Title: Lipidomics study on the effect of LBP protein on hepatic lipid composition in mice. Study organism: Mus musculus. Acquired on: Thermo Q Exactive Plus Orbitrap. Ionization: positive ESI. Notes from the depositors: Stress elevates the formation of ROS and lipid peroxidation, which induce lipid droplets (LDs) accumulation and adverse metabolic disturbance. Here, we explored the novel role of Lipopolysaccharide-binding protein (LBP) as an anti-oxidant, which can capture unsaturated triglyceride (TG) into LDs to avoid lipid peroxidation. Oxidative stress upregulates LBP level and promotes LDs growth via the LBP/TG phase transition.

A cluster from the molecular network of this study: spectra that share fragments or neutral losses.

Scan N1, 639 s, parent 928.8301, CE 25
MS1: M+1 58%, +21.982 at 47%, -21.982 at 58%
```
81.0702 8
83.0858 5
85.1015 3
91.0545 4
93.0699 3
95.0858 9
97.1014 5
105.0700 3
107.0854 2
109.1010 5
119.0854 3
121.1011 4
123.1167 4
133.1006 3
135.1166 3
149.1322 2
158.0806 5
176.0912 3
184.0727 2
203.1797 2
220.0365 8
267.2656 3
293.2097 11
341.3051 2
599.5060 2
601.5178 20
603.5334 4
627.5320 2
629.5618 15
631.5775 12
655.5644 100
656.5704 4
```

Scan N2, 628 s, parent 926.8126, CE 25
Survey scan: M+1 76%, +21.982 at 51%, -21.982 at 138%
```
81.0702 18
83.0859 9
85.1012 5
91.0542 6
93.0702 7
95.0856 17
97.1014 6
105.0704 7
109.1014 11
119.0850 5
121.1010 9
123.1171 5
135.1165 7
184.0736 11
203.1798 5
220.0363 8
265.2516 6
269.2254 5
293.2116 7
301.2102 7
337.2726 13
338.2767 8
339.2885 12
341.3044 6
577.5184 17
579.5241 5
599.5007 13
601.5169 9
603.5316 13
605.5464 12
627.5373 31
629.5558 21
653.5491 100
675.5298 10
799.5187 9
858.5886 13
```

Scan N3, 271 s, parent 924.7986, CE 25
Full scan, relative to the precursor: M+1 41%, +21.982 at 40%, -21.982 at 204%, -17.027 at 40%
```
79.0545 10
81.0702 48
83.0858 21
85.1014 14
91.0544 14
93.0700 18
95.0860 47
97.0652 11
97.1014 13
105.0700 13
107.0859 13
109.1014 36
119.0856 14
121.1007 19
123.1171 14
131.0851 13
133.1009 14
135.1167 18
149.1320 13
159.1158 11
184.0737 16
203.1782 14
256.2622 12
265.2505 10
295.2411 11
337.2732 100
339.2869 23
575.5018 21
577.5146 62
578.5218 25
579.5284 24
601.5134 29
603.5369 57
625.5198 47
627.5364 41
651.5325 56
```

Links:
N3 to N2: +2.0140, +H2
N2 to N1: +2.0175, +H2

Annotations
N3: Main product ions: 627.5364 C41H71O4+, 625.5198 C41H69O4+, 603.5369 C39H71O4+, 337.2732 C21H37O3+, 95.0860 C7H11+, 81.0702 C6H9+. [M+NH4]+ of TG 56:6, C59H102O6 (rule-based lipid annotation).
N2: [M+NH4]+ of TG 56:5, C59H104O6 (rule-based lipid annotation). Sum composition; the individual chains are not resolved.
N1: Lipid: TG 56:4 (C59H106O6, [M+NH4]+).
